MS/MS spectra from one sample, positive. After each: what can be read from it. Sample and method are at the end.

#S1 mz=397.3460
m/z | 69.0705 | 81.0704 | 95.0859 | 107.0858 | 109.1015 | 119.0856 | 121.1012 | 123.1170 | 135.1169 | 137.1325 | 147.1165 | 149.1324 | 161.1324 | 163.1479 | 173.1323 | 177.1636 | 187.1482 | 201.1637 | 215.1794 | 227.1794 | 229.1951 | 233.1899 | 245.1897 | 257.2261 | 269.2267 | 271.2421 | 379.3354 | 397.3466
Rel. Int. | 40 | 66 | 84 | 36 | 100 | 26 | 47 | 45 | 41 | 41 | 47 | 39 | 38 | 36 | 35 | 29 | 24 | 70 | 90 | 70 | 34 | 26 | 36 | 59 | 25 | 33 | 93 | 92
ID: Composition C28H45O+; not identified further. Likely class: Steroids and steroid derivatives. Retention time: 33.9 min.
Annotated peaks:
69.0705 C5H9+
81.0704 C6H9+
95.0859 C7H11+
107.0858 C8H11+
109.1015 C8H13+
119.0856 C9H11+
121.1012 C9H13+
123.1170 C9H15+
135.1169 C10H15+
137.1325 C10H17+
147.1165 C11H15+
149.1324 C11H17+
161.1324 C12H17+
163.1479 C12H19+
173.1323 C13H17+
177.1636 C13H21+
187.1482 C14H19+
201.1637 C15H21+
215.1794 C16H23+
227.1794 C17H23+
229.1951 C17H25+
233.1899 C16H25O+
245.1897 C17H25O+
257.2261 C19H29+
269.2267 C20H29+
271.2421 C20H31+
379.3354 C28H43+
397.3466 precursor

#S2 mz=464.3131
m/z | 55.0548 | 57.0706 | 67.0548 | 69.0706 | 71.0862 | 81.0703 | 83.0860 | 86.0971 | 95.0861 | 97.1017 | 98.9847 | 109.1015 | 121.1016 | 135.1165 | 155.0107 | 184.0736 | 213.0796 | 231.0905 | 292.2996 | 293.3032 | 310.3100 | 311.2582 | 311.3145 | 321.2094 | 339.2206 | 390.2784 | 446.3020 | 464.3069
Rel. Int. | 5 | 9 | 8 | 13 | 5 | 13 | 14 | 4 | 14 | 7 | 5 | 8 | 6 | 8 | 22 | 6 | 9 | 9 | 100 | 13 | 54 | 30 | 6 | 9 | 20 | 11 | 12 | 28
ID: C23H46NO6P, [M+H]+: LPE O-18:2 or an isomer (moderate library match). Belongs to ether lysophosphatidylethanolamine. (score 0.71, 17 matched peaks). Retention time: 34.2 min.
Annotated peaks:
71.0862 C5H11+
81.0703 C6H9+
83.0860 C6H11+
95.0861 C7H11+
97.1017 C7H13+
98.9847 H4O4P+
109.1015 C8H13+
121.1016 C9H13+
135.1165 C10H15+
155.0107 C3H8O5P+
292.2996 C20H38N+
310.3100 C20H40NO+
390.2784 C20H41NO4P+

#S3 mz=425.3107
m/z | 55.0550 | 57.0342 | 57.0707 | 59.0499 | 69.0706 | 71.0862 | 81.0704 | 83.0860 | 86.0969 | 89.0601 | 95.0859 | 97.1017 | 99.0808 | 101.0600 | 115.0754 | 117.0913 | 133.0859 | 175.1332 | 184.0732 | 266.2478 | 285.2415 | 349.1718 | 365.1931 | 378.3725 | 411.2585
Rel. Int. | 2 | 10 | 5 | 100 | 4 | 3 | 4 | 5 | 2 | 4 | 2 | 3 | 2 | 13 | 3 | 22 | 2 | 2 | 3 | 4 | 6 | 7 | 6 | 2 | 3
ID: Tentative: PPG (7) (C21H44O8, [M+H]+), CC(O)COC(C)COC(C)COC(C)COC(C)COC(C)COC(C)CO, or a close isomer. Compound class: Organic oxygen compounds / Organooxygen compounds. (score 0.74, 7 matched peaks). Retention time: 34.0 min.
Annotated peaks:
57.0342 C3H5O+
59.0499 C3H7O+
89.0601 C4H9O2+
99.0808 C6H11O+
115.0754 C6H11O2+
117.0913 C6H13O2+
175.1332 C9H19O3+

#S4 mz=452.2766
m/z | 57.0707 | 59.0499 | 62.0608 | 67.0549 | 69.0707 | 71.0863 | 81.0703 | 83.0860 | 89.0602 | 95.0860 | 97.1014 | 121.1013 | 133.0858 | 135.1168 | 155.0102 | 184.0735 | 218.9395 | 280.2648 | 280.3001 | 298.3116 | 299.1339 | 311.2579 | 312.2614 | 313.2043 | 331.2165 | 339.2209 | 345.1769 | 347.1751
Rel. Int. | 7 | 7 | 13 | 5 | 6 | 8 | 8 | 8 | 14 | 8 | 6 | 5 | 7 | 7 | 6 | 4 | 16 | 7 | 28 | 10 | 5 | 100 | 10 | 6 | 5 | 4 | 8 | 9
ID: LPE 16:1, C21H42NO7P, [M+H]+; lysophosphatidylethanolamine by its class-specific fragments. Retention time: 33.8 min.
Annotated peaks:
57.0707 C4H9+
59.0499 C3H7O+
62.0608 C2H8NO+
67.0549 C5H7+
69.0707 C5H9+
71.0863 C5H11+
81.0703 C6H9+
83.0860 C6H11+
89.0602 C4H9O2+
95.0860 C7H11+
97.1014 C7H13+
121.1013 C9H13+
133.0858 C6H13O3+
135.1168 C10H15+
155.0102 C3H8O5P+
280.2648 C18H34NO+
280.3001 C19H38N+
298.3116 C19H40NO+
311.2579 C19H35O3+

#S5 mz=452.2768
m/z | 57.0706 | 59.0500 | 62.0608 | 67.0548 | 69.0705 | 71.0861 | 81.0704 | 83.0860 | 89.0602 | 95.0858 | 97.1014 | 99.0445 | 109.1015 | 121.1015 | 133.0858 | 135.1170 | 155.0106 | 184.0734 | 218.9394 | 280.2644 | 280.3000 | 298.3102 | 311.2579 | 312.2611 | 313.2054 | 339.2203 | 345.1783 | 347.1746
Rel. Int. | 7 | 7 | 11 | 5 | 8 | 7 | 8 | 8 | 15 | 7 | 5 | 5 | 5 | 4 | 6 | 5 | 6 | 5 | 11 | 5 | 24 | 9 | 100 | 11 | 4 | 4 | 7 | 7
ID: Composition C21H43NO7P+; not identified further. Retention time: 33.9 min.
Annotated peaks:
57.0706 C4H9+
59.0500 C3H7O+
62.0608 C2H8NO+
67.0548 C5H7+
69.0705 C5H9+
71.0861 C5H11+
81.0704 C6H9+
83.0860 C6H11+
89.0602 C4H9O2+
95.0858 C7H11+
97.1014 C7H13+
99.0445 C5H7O2+
109.1015 C8H13+
121.1015 C9H13+
133.0858 C6H13O3+
135.1170 C10H15+
155.0106 C3H8O5P+
184.0734 C5H15NO4P+
280.2644 C18H34NO+
280.3000 C19H38N+
298.3102 C19H40NO+
311.2579 C19H35O3+

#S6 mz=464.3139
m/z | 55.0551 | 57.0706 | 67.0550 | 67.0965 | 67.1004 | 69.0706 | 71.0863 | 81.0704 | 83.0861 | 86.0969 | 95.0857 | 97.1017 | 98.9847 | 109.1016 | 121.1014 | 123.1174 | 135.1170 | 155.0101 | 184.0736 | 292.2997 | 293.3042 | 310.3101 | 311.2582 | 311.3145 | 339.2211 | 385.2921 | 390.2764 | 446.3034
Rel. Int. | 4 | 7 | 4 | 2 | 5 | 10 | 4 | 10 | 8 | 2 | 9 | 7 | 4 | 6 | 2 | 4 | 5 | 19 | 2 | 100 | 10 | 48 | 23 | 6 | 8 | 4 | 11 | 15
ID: C23H46NO6P, [M+H]+: LPE O-18:2 or an isomer (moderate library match). Belongs to ether lysophosphatidylethanolamine. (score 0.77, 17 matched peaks). Retention time: 33.7 min.
Annotated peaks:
71.0863 C5H11+
81.0704 C6H9+
83.0861 C6H11+
95.0857 C7H11+
97.1017 C7H13+
98.9847 H4O4P+
109.1016 C8H13+
121.1014 C9H13+
123.1174 C9H15+
135.1170 C10H15+
155.0101 C3H8O5P+
292.2997 C20H38N+
310.3101 C20H40NO+
390.2764 C20H41NO4P+

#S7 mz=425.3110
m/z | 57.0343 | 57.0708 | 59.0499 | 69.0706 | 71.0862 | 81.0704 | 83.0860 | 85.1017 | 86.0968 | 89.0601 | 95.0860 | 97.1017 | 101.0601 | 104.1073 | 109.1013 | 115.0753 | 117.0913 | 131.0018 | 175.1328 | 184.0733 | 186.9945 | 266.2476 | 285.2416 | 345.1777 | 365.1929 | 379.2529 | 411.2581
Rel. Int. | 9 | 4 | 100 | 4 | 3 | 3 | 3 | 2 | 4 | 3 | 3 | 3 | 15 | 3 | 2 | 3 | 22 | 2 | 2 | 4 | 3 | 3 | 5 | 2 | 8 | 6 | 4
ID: [M+H]+ of C21H44O8. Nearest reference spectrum PPG (7), CC(COC(C)COC(C)COC(C)COC(C)CO)OCC(C)OCC(C)O; the fit is partial, so an isomer is as likely. (Organooxygen compounds). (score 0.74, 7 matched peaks). Retention time: 33.7 min.
Annotated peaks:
57.0343 C3H5O+
59.0499 C3H7O+
89.0601 C4H9O2+
115.0753 C6H11O2+
117.0913 C6H13O2+
175.1328 C9H19O3+

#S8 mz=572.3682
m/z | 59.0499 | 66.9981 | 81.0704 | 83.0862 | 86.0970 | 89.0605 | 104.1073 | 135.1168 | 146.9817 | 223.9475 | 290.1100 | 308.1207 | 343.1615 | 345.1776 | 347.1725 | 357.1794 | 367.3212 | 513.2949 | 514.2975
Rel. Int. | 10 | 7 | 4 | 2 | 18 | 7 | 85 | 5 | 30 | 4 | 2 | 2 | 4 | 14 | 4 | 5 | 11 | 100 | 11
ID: Ion C28H56NNaO7P+, likely [M+Na]+ of C28H56NO7P; structure open. Likely class: Glycerophospholipids. Retention time: 33.9 min.
Annotated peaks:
59.0499 C3H7O+
86.0970 C5H12N+
104.1073 C5H14NO+
135.1168 C10H15+
146.9817 C2H5NaO4P+
367.3212 C23H43O3+
513.2949 C25H47NaO7P+

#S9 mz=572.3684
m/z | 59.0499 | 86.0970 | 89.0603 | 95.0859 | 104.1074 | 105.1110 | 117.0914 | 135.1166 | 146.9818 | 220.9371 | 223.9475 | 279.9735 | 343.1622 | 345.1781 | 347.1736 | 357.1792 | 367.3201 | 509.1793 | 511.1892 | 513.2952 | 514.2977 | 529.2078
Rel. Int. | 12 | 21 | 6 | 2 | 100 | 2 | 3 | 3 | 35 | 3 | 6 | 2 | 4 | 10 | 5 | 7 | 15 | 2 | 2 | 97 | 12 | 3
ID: Ion C28H56NNaO7P+, likely [M+Na]+ of C28H56NO7P; structure open. Retention time: 34.0 min.
Annotated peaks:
59.0499 C3H7O+
86.0970 C5H12N+
104.1074 C5H14NO+
146.9818 C2H5NaO4P+
513.2952 C25H47NaO7P+

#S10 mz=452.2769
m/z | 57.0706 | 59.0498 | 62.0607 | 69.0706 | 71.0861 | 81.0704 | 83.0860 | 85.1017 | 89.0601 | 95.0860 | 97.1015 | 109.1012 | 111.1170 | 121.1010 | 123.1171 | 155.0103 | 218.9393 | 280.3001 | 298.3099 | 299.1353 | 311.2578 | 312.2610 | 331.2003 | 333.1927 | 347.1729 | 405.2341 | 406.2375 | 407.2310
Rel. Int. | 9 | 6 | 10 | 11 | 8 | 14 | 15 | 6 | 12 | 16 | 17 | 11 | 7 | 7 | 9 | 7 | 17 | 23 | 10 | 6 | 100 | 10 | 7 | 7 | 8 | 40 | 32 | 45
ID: Lipid: LPE 16:1 (C21H42NO7P, [M+H]+). The chain is known only by its carbons and double bonds. Retention time: 34.0 min.
Annotated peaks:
57.0706 C4H9+
59.0498 C3H7O+
62.0607 C2H8NO+
69.0706 C5H9+
71.0861 C5H11+
81.0704 C6H9+
83.0860 C6H11+
85.1017 C6H13+
89.0601 C4H9O2+
95.0860 C7H11+
97.1015 C7H13+
109.1012 C8H13+
111.1170 C8H15+
121.1010 C9H13+
123.1171 C9H15+
155.0103 C3H8O5P+
280.3001 C19H38N+
311.2578 C19H35O3+
406.2375 C19H37NO6P+

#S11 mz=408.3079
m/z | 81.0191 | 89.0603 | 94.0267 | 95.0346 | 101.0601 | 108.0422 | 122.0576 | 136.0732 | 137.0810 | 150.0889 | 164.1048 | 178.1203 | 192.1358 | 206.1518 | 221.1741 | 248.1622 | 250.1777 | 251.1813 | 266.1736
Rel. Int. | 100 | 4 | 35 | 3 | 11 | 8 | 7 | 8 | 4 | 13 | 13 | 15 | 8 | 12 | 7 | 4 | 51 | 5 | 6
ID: Not annotated. Retention time: 33.9 min.

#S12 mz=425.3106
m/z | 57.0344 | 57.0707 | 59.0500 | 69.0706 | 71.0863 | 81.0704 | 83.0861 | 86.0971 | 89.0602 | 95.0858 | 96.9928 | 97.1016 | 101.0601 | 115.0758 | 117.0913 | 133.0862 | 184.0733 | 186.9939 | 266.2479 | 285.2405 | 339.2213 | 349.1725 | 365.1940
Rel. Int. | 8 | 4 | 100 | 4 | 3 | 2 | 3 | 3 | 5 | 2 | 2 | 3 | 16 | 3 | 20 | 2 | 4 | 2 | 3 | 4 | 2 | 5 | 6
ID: Tentative: PPG (7) (C21H44O8, [M+H]+), C(C)(O)COC(C)COC(C)COC(C)COC(C)COC(C)COC(C)CO, or a close isomer. (Organic oxygen compounds / Organooxygen compounds). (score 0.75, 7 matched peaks). Retention time: 33.8 min.
Annotated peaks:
57.0344 C3H5O+
59.0500 C3H7O+
89.0602 C4H9O2+
115.0758 C6H11O2+
117.0913 C6H13O2+

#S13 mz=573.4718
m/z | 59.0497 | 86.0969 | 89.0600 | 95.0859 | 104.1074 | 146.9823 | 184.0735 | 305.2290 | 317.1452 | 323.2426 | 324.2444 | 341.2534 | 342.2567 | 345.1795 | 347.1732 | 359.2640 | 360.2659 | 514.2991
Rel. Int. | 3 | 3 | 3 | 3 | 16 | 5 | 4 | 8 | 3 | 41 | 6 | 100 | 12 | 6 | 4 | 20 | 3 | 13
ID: Not annotated. Retention time: 34.2 min.

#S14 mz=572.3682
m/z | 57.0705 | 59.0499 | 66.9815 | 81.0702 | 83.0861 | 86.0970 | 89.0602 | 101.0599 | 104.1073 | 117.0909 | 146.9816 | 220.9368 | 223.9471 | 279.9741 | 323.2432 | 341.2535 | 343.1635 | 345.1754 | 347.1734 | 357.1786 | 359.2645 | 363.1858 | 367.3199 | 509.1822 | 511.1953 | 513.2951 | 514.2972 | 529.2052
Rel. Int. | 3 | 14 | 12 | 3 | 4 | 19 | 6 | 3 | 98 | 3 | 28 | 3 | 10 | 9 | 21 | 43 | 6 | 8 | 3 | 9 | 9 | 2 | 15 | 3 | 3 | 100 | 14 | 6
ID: Ion C28H56NNaO7P+, likely [M+Na]+ of C28H56NO7P; structure open. Retention time: 34.1 min.
Annotated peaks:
59.0499 C3H7O+
86.0970 C5H12N+
104.1073 C5H14NO+
146.9816 C2H5NaO4P+
367.3199 C21H44NaO3+
513.2951 C25H47NaO7P+

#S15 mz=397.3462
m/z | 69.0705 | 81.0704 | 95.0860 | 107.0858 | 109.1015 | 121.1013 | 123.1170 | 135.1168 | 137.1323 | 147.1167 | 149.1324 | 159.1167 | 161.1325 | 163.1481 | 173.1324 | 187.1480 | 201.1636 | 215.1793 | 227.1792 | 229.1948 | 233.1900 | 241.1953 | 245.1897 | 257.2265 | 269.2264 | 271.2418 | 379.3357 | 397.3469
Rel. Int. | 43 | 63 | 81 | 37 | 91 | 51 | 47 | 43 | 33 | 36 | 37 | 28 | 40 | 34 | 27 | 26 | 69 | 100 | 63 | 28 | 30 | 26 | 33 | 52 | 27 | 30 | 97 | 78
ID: Composition C28H45O+; not identified further. Likely class: Steroids and steroid derivatives. Retention time: 33.8 min.
Annotated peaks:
69.0705 C5H9+
81.0704 C6H9+
95.0860 C7H11+
107.0858 C8H11+
109.1015 C8H13+
121.1013 C9H13+
123.1170 C9H15+
135.1168 C10H15+
137.1323 C10H17+
147.1167 C11H15+
149.1324 C11H17+
159.1167 C12H15+
161.1325 C12H17+
163.1481 C12H19+
173.1324 C13H17+
187.1480 C14H19+
201.1636 C15H21+
215.1793 C16H23+
227.1792 C17H23+
229.1948 C17H25+
233.1900 C16H25O+
241.1953 C18H25+
245.1897 C17H25O+
257.2265 C19H29+
269.2264 C20H29+
271.2418 C20H31+
379.3357 C28H43+
397.3469 precursor

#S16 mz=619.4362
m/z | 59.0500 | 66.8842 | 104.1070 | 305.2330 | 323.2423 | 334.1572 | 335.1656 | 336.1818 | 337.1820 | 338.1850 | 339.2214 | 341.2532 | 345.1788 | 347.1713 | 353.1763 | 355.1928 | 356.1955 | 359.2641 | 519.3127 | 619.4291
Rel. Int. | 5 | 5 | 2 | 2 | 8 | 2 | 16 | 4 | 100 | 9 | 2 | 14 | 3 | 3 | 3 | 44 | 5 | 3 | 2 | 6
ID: Unassigned. Retention time: 33.9 min.

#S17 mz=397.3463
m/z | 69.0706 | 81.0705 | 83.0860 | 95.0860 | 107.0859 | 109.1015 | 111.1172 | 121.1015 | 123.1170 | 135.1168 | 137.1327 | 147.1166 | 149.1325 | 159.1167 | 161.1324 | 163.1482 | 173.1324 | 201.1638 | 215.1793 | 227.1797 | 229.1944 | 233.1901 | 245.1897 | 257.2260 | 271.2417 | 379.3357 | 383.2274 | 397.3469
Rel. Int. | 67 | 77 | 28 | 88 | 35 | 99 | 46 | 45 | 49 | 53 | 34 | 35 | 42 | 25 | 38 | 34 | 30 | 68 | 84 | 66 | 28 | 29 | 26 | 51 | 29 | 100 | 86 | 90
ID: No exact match. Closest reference: 24(S)-hydroxycholesterol, CC(C)C(O)CCC(C)C1CCC2C3CC=C4CC(O)CCC4(C)C3CCC12C ([M+H-H2O]+ 385.3465), shifted by +12.0000 (+C). Ion formula C28H45O+. The scaffold is a hypothesis. Retention time: 34.0 min.
Annotated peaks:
69.0706 C5H9+
81.0705 C6H9+
83.0860 C6H11+
95.0860 C7H11+
107.0859 C8H11+
109.1015 C8H13+
111.1172 C8H15+
121.1015 C9H13+
123.1170 C9H15+
135.1168 C10H15+
137.1327 C10H17+
147.1166 C11H15+
149.1325 C11H17+
159.1167 C12H15+
161.1324 C12H17+
163.1482 C12H19+
173.1324 C13H17+
201.1638 C15H21+
215.1793 C16H23+
227.1797 C17H23+
257.2260 C19H29+
379.3357 C28H43+
397.3469 precursor

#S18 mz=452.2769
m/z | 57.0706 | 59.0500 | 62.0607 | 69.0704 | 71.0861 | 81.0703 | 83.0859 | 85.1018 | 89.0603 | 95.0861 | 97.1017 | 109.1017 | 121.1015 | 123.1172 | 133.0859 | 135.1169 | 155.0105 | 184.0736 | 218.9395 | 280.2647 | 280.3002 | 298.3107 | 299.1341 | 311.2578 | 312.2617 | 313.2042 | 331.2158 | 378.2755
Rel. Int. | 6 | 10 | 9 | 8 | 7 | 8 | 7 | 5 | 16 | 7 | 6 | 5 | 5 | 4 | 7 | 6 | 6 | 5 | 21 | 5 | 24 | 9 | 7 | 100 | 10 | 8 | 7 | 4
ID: Composition C21H43NO7P+; not identified further. Likely class: Glycerophospholipids. Retention time: 33.7 min.
Annotated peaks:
57.0706 C4H9+
59.0500 C3H7O+
62.0607 C2H8NO+
69.0704 C5H9+
71.0861 C5H11+
81.0703 C6H9+
83.0859 C6H11+
85.1018 C6H13+
89.0603 C4H9O2+
95.0861 C7H11+
97.1017 C7H13+
109.1017 C8H13+
121.1015 C9H13+
123.1172 C9H15+
133.0859 C6H13O3+
135.1169 C10H15+
155.0105 C3H8O5P+
184.0736 C5H15NO4P+
280.2647 C18H34NO+
280.3002 C19H38N+
298.3107 C19H40NO+
311.2578 C19H35O3+

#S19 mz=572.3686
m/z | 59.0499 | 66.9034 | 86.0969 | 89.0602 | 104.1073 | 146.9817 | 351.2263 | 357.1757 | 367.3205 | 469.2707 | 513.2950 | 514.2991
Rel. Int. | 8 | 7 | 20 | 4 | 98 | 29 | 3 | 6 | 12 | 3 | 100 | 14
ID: Ion C28H56NNaO7P+, likely [M+Na]+ of C28H56NO7P; structure open. Retention time: 33.7 min.
Annotated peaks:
59.0499 C3H7O+
86.0969 C5H12N+
104.1073 C5H14NO+
146.9817 C2H5NaO4P+
513.2950 C25H47NaO7P+

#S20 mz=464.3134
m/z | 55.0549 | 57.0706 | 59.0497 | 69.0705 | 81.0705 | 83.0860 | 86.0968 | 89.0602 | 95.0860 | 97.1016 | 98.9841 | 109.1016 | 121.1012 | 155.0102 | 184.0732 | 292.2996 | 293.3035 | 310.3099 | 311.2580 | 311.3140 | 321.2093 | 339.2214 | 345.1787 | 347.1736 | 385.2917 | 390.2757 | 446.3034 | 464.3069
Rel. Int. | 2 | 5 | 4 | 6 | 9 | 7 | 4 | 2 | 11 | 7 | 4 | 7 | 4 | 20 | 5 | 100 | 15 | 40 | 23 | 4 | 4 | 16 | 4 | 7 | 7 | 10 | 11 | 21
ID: Ion C23H47NO6P+, likely [M+H]+ of C23H46NO6P; structure open. Likely class: Glycerophospholipids. Retention time: 33.8 min.
Structure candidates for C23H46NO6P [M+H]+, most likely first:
CCCCCC=CCC=CCCCCCCCCNCCOP(=O)(O)OCC(O)CO (in silico): 0.14
other: 0.86
Annotated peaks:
57.0706 C4H9+
69.0705 C5H9+
81.0705 C6H9+
83.0860 C6H11+
86.0968 C5H12N+
95.0860 C7H11+
97.1016 C7H13+
98.9841 H4O4P+
109.1016 C8H13+
121.1012 C9H13+
155.0102 C3H8O5P+
184.0732 C5H15NO4P+
292.2996 C20H38N+
311.2580 C19H35O3+
446.3034 C23H45NO5P+

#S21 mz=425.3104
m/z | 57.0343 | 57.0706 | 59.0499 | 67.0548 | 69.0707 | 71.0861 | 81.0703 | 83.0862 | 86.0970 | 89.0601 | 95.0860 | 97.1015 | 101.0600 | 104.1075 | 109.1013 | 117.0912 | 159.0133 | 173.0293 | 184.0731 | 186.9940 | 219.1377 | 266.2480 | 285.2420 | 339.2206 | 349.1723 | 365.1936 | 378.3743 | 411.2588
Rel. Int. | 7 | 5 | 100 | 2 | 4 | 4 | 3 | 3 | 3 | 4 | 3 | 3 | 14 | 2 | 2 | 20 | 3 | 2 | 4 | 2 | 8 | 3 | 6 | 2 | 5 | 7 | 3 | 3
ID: C21H44O8, [M+H]+: PPG (7) or an isomer (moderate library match). CC(O)COC(C)COC(C)COC(C)COC(C)COC(C)COC(C)CO. Belongs to Organic oxygen compounds > Organooxygen compounds. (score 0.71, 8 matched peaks). Retention time: 34.1 min.
Annotated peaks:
57.0343 C3H5O+
59.0499 C3H7O+
89.0601 C4H9O2+
117.0912 C6H13O2+

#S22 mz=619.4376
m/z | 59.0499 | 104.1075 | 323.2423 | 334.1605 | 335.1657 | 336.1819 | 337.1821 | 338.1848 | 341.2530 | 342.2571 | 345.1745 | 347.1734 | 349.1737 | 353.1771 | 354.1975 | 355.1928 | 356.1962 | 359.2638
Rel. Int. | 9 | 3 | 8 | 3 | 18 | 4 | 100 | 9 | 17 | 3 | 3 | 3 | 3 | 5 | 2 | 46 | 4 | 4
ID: No annotation. Retention time: 34.0 min.

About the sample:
Source: Bathymodiolus azoricus
MS platform: Q Exactive
Study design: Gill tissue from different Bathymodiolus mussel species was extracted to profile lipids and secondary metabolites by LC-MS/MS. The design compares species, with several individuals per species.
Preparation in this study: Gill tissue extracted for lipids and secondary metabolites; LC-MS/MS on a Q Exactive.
This injection: material: gill tissue
Data set: Bathymodiolus comp
